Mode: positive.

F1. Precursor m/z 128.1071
strong (>30%): 128.1070 [precursor]
medium (5-30%): 55.0547 [C4H7+ loss of C3H7NO] 58.0656 [C3H8N+ loss of C4H6O] 59.9306 60.0448 [C2H6NO+ loss of C5H8] 69.0702 [C5H9+ loss of C2H5NO] 83.0493 [C5H7O+ loss of C2H7N] 118.9673
weak (<5%): 100.0756 [C5H10NO+ loss of C2H4] 101.0599
Which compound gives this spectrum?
Ion formula C7H14NO+; adduct and structure open. Confidence 1.00. Elutes at 3.9 min.
Candidates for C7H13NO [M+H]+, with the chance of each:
- N-cyclopentylacetamide, CC(=O)NC1CCCC1: 8%
- 2,4,4-trimethyl-5,6-dihydro-1,3-oxazine, CC1=NC(C)(C)CCO1: 4%
- other: 88%

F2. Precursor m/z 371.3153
strong (>30%): 101.0596 [C5H9O2+] 111.0444 [C6H7O2+] 129.0546 [C6H9O3+] 147.0650 [C6H11O4+] 283.2632
medium (5-30%): 57.0704 [C4H9+] 71.0859 [C5H11+] 83.0491 [C5H7O+] 91.0575 91.9271 197.1697
Best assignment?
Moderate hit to Di(2-ethylhexyl) adipate, CCCCC(CC)COC(=O)CCCCC(=O)OCC(CC)CCCC; C22H42O4 as [M+H]+. The formula is firmer than the structure. Belongs to Lipids and lipid-like molecules > Fatty Acyls. Elutes at 4.0 min.

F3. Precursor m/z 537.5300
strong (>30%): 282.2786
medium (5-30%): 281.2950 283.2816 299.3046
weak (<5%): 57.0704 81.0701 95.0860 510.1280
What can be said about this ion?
Unknown. Elutes at 4.2 min.

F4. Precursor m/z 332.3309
strong (>30%): 91.0543 [C7H7+] 332.3307 [precursor]
medium (5-30%): 58.0656 [C3H8N+] 136.9465 240.2685 [C16H34N+ loss of C7H8] 253.7889
weak (<5%): 94.9002
Annotation?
[M]+ of C23H42N: Benzyl-dimethyl-tetradecylammonium, CCCCCCCCCCCCCC[N+](C)(C)Cc1ccccc1, or an isomer much like it. Class: Benzene and substituted derivatives. Confidence 0.95. Elutes at 4.3 min.
Candidates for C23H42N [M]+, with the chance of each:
- Benzyl-dimethyl-tetradecylammonium, CCCCCCCCCCCCCC[N+](C)(C)Cc1ccccc1: 48%
- other: 52%

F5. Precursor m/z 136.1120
strong (>30%): 136.1121 [precursor]
medium (5-30%): 108.0807 [C7H10N+ loss of C2H4]
weak (<5%): 68.9590 81.0701 [C6H9+ loss of C3H5N] 95.0601 95.0857 [C7H11+ loss of C2H3N] 109.0758 109.1012 [C8H13+ loss of HCN]
Which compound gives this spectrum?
Ion formula C9H14N+; adduct and structure open. Confidence 0.97. Elutes at 4.3 min.

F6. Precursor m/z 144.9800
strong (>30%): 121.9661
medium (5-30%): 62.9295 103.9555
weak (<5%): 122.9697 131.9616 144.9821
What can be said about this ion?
Unknown. Elutes at 4.4 min.

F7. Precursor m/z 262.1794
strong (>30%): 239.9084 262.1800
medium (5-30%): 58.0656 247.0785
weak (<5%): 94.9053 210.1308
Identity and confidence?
Unassigned. Elutes at 4.4 min.

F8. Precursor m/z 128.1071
strong (>30%): 128.1070 [precursor]
medium (5-30%): 55.0548 [C4H7+ loss of C3H7NO] 58.0656 [C3H8N+ loss of C4H6O] 60.0448 [C2H6NO+ loss of C5H8] 69.0701 [C5H9+ loss of C2H5NO] 100.0758 [C5H10NO+ loss of C2H4]
weak (<5%): 59.9307 70.0733 83.0492 [C5H7O+ loss of C2H7N] 86.0489 86.0965 101.0598 118.9674 121.9725
Best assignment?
Ion formula C7H14NO+; adduct and structure open. Confidence 1.00. Elutes at 4.4 min.
Candidates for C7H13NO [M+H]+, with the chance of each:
- N-cyclopentylacetamide, CC(=O)NC1CCCC1: 8%
- 2,4,4-trimethyl-5,6-dihydro-1,3-oxazine, CC1=NC(C)(C)CCO1: 4%
- other: 88%

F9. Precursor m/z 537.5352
strong (>30%): 281.2951 [C18H37N2+] 282.2787 [C18H36NO+]
medium (5-30%): 283.2822 299.3055 [C18H39N2O+] 537.5351 [precursor]
weak (<5%): 57.9258 155.9812 251.9528
Identity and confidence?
Likely formula C34H68N2O2 ([M+H]+, ion C34H69N2O2+). Class: Fatty Acyls. Confidence 1.00. Elutes at 4.7 min.
Candidates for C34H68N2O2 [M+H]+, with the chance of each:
- N-[2-(hexadecanoylamino)ethyl]hexadecanamide, CCCCCCCCCCCCCCCC(=O)NCCNC(=O)CCCCCCCCCCCCCCC: 51%
- other: 49%

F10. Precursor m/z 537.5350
strong (>30%): 281.2948 [C18H37N2+] 282.2785 [C18H36NO+]
medium (5-30%): 283.2820 299.3053 [C18H39N2O+]
weak (<5%): 300.3086 537.5377 [precursor]
Best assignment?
Likely formula C34H68N2O2 ([M+H]+, ion C34H69N2O2+). Class: Fatty Acyls. Confidence 1.00. Elutes at 5.2 min.
Candidates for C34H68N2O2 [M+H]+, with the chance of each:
- N-[2-(hexadecanoylamino)ethyl]hexadecanamide, CCCCCCCCCCCCCCCC(=O)NCCNC(=O)CCCCCCCCCCCCCCC: 51%
- other: 49%

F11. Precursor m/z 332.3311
strong (>30%): 332.3309 [precursor]
medium (5-30%): 58.0656 [C3H8N+] 91.0543 [C7H7+] 240.2690 [C16H34N+ loss of C7H8]
weak (<5%): 95.0732 203.0078
Identity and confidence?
Ion formula C23H42N+; adduct and structure open. Class: Benzene and substituted derivatives. Confidence 1.00. Elutes at 5.3 min.

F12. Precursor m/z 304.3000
strong (>30%): 304.2993 [precursor]
medium (5-30%): 91.0541 [C7H7+]
weak (<5%): 80.0497 [C5H6N+] 87.9769 212.2375 [C14H30N+ loss of C7H8] 247.8795
What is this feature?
Ion formula C21H38N+; adduct and structure open. Class: Benzene and substituted derivatives. Confidence 1.00. Elutes at 5.5 min.

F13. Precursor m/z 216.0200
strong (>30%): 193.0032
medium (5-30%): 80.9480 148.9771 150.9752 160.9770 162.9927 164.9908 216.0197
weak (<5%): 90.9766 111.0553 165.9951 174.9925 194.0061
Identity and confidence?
No confident match or formula. Elutes at 5.8 min.

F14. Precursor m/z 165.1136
strong (>30%): 83.0605 [C4H7N2+ loss of C4H6N2] 107.0603 [C6H7N2+ loss of C2H6N2] 124.0868 [C6H10N3+ loss of C2H3N] 125.0819 [C5H9N4+ loss of C3H4] 142.9668 148.0867 [C8H10N3+ loss of NH3] 165.1135 [precursor]
medium (5-30%): 59.0608 [C2H7N2+] 66.0341 [C4H4N+ loss of C4H9N3] 115.9640 116.9717 123.0917 [C7H11N2+ loss of CH2N2] 123.9642 125.0709 133.9746 141.9749 147.0917 149.0819 [C7H9N4+ loss of CH4]
Which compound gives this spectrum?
Ion formula C8H13N4+; adduct and structure open. Confidence 1.00. Elutes at 5.8 min.

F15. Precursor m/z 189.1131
strong (>30%): 189.1136 [precursor]
medium (5-30%): 107.0604 [C6H7N2+ loss of C4H6N2] 138.9930 148.0867 [C8H10N3+ loss of C2H3N] 172.0867 [C10H10N3+ loss of NH3]
weak (<5%): 66.0341 [C4H4N+] 106.9042 108.0557 [C5H6N3+ loss of C5H7N] 121.0756 [C7H9N2+ loss of C3H4N2] 121.9662 123.9641 124.9675 147.0920 [C9H11N2+ loss of CH2N2] 147.9312 148.9779 149.0709 149.0823 [C7H9N4+ loss of C3H4] 173.0826 [C9H9N4+ loss of CH4]
Annotation?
Ion formula C10H13N4+; adduct and structure open. Confidence 0.99. Elutes at 5.9 min.

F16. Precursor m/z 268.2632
strong (>30%): 69.0702 [C5H9+] 83.0857 [C6H11+] 226.2530 [C15H32N+ loss of C2H2O] 268.2635 [precursor]
medium (5-30%): 55.0548 [C4H7+] 57.0704 [C4H9+] 60.0448 [C2H6NO+] 71.0858 [C5H11+] 85.1014 [C6H13+] 97.1012 [C7H13+] 111.1169 [C8H15+] 125.1324 [C9H17+]
weak (<5%): 58.0657 69.0451 139.1483 [C10H19+] 170.1907 [C11H24N+ loss of C6H10O] 209.2263 227.2561
Annotation?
Tentative composition C17H34NO+. Confidence 0.88. Elutes at 5.9 min.

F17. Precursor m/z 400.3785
strong (>30%): 311.2940 [C20H39O2+ loss of C4H11NO]
medium (5-30%): 312.2974 400.3790 [precursor]
weak (<5%): 57.0705 69.0704 71.0860 83.0857 85.1013 95.0859 283.2637 297.8168 308.8081 325.8109 335.8053 336.8033 353.8063
What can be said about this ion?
Ion formula C24H50NO3+; adduct and structure open. Confidence 0.98. Elutes at 6.0 min.
Candidates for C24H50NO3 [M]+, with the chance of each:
- 2-hydroxyethyl-dimethyl-(2-octadecanoyloxyethyl)azanium, CCCCCCCCCCCCCCCCCC(=O)OCC[N+](C)(C)CCO: 42%
- other: 58%

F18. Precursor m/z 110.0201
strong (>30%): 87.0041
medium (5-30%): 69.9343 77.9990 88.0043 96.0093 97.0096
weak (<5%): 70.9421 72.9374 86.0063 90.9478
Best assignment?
Not annotated. Elutes at 6.8 min.

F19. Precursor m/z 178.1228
strong (>30%): 119.0492 [C8H7O+ loss of C3H9N] 178.1227 [precursor]
medium (5-30%): 58.0657 [C3H8N+] 91.0543 [C7H7+ loss of C4H9NO] 155.9743 172.9531
weak (<5%): 88.0216 96.9379 102.9481 154.9418 163.0135 163.8799
Which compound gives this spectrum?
Ion formula C11H16NO+; adduct and structure open. Confidence 1.00. Elutes at 9.8 min.
Candidates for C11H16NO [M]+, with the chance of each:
- (3-formylphenyl)methyl-trimethylazanium, C[N+](C)(C)Cc1cccc(C=O)c1: 18%
- (2-formylphenyl)methyl-trimethylazanium, C[N+](C)(C)Cc1ccccc1C=O: 18%
- trimethyl(phenacyl)azanium, C[N+](C)(C)CC(=O)c1ccccc1: 16%
- (4-formylphenyl)methyl-trimethylazanium, C[N+](C)(C)Cc1ccc(C=O)cc1: 4%
- other: 44%

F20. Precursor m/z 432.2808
strong (>30%): 89.0598 [C4H9O2+] 133.0859 [C6H13O3+]
medium (5-30%): 177.1124 [C8H17O4+] 415.2541 [C18H39O10+ loss of NH3]
weak (<5%): 87.0441 112.9607
What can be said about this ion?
[M+NH4]+ of C18H38O10: Nonaethylene glycol, OCCOCCOCCOCCOCCOCCOCCOCCOCCO, or an isomer much like it. Class: Organooxygen compounds. Confidence 0.94. Elutes at 9.9 min.
Candidates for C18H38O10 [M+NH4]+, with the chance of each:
- Nonaethylene glycol, OCCOCCOCCOCCOCCOCCOCCOCCOCCO: 44%
- other: 56%

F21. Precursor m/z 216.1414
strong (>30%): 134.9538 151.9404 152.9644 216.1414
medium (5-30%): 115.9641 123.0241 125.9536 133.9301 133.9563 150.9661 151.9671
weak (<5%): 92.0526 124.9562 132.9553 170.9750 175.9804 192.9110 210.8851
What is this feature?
No annotation. Elutes at 10.3 min.

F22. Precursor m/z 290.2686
strong (>30%): 242.2478 [C15H32NO+ loss of CH4O2] 290.2686 [precursor]
medium (5-30%): 56.0500 [C3H6N+] 58.0656 [C3H8N+] 74.0603 [C3H8NO+] 88.0758 [C4H10NO+] 122.0812 [C4H12NO3+]
weak (<5%): 57.0704 [C4H9+] 71.0858 [C5H11+] 86.0602 118.0863 [C5H12NO2+] 239.8936 243.2512 244.8728 249.8779 267.0592 267.8889 272.2588 [C16H34NO2+ loss of H2O]
Which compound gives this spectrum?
Ion formula C16H36NO3+; adduct and structure open. Class: Organonitrogen compounds. Confidence 0.99. Elutes at 10.3 min.

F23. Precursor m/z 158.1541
strong (>30%): 102.0913 [C5H12NO+ loss of C4H8] 117.9595 158.1540 [precursor]
medium (5-30%): 57.0704 [C4H9+] 76.9332 135.9702
weak (<5%): 55.9349 74.9378 94.9435 103.0946 115.9641 116.1070 116.9613 116.9674 118.9673 125.0026 128.9507 133.9748
Best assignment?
Likely formula C9H19NO ([M+H]+, ion C9H20NO+). Confidence 0.92. Elutes at 10.3 min.

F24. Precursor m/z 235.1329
strong (>30%): 57.0704 [C4H9+] 179.0703 [C10H11O3+ loss of C4H8] 235.1328 [precursor]
medium (5-30%): 161.0602 [C10H9O2+ loss of C4H10O] 163.1484 [C12H19+ loss of C2O3] 189.1282 [C13H17O+ loss of CH2O2] 189.8819 213.0126 217.1232 [C14H17O2+ loss of H2O]
weak (<5%): 81.0700 [C6H9+] 84.9598 95.0858 [C7H11+] 107.0858 [C8H11+] 109.1012 [C8H13+] 151.0762 [C9H11O2+ loss of C5H8O] 162.0676 180.0784 212.8977
Identity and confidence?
Ion formula C14H19O3+; adduct and structure open. Confidence 1.00. Elutes at 10.4 min.

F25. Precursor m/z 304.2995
strong (>30%): 91.0543 [C7H7+] 304.2995 [precursor]
medium (5-30%): 58.0656 [C3H8N+] 212.2374 [C14H30N+ loss of C7H8]
weak (<5%): 80.0496 [C5H6N+] 90.9767 92.0576 151.8738 213.2412 215.1274 269.7125
Annotation?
[M]+ of C21H38N: Benzododecinium, CCCCCCCCCCCC[N+](C)(C)Cc1ccccc1, or an isomer much like it. Class: Benzene and substituted derivatives. Confidence 0.95. Elutes at 10.5 min.
Candidates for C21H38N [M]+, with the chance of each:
- Benzododecinium, CCCCCCCCCCCC[N+](C)(C)Cc1ccccc1: 48%
- other: 52%

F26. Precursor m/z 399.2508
strong (>30%): 55.0548 [C4H7+] 57.0704 [C4H9+] 83.0857 [C6H11+] 101.0960 [C6H13O+] 199.0729 [C6H16O5P+]
medium (5-30%): 89.0598 [C4H9O2+] 95.0854 [C7H11+] 98.9842 [H4O4P+] 143.0110 [C2H8O5P+] 296.2943 299.1620 [C12H28O6P+] 311.2947 380.3174 381.3180
weak (<5%): 183.8889 290.8677 294.7789
Annotation?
[M+H]+ of C18H39O7P: Tri(butoxyethyl)phosphate, CCCCOCCOP(=O)(OCCOCCCC)OCCOCCCC, or an isomer much like it. Class: Organic phosphoric acids and derivatives. Confidence 0.93. Elutes at 10.5 min.
Candidates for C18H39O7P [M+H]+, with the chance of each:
- Tri(butoxyethyl)phosphate, CCCCOCCOP(=O)(OCCOCCCC)OCCOCCCC: 47%
- other: 53%

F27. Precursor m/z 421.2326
strong (>30%): 146.9817 [C2H5NaO4P+] 321.1434 [C12H27NaO6P+] 421.2323 [precursor]
medium (5-30%): 203.0441 [C6H13NaO4P+] 221.0549 [C6H15NaO5P+]
weak (<5%): 120.9659 141.0886 [C6H14NaO2+] 322.1454
What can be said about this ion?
Likely formula C18H39O7P ([M+Na]+, ion C18H39NaO7P+). Class: Organic phosphoric acids and derivatives. Confidence 1.00. Elutes at 10.6 min.
Candidates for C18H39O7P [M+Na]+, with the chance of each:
- Tri(butoxyethyl)phosphate, CCCCOCCOP(=O)(OCCOCCCC)OCCOCCCC: 10%
- other: 90%

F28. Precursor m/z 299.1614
strong (>30%): 55.0548 [C4H7+] 57.0704 [C4H9+ (*CCCC)] 83.0856 [C6H11+] 101.0961 [C6H13O+ (*CCOCCCC)] 199.0730 [C6H16O5P+ (*OP(=O)(O)OCCOCCCC)] 299.1603 [precursor]
medium (5-30%): 59.0496 [C3H7O+] 98.9840 [H4O4P+] 124.9995 143.0105 [C2H8O5P+] 282.2790
weak (<5%): 58.9822 71.0734 95.0857 97.1010 170.9925 200.0762 253.1998
Annotation?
Neutral formula C12H27O6P ([M+H]+); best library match Bis(2-butoxyethyl) hydrogen phosphate, SMILES CCCCOCCOP(=O)(O)OCCOCCCC. Co-elutes with F26, which gives this ion as a fragment: possibly formed in the source. Elutes at 10.6 min.

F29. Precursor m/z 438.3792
strong (>30%): 89.0598 133.0858 239.1486 [C10H23O6+]
medium (5-30%): 57.0704 [C4H9+] 71.0859 [C5H11+] 85.1012 [C6H13+] 177.1124 421.3532 [C23H49O6+ loss of NH3]
weak (<5%): 73.0651 83.0857 85.0970 95.0856 97.1010 151.0967 174.0596 240.9905 245.8198 262.2957
Identity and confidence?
Likely formula C23H48O6 ([M+NH4]+, ion C23H52NO6+). Class: Organooxygen compounds. Confidence 0.97. Elutes at 10.7 min.
Candidates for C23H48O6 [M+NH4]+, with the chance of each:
- 2-[2-[2-[2-(2-tridecoxyethoxy)ethoxy]ethoxy]ethoxy]ethanol, CCCCCCCCCCCCCOCCOCCOCCOCCOCCO: 30%
- other: 70%

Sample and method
Instrument: Q Exactive
Method: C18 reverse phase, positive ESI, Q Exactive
Run type: blank
Study: ABX 3D Mouse Plates 17-21
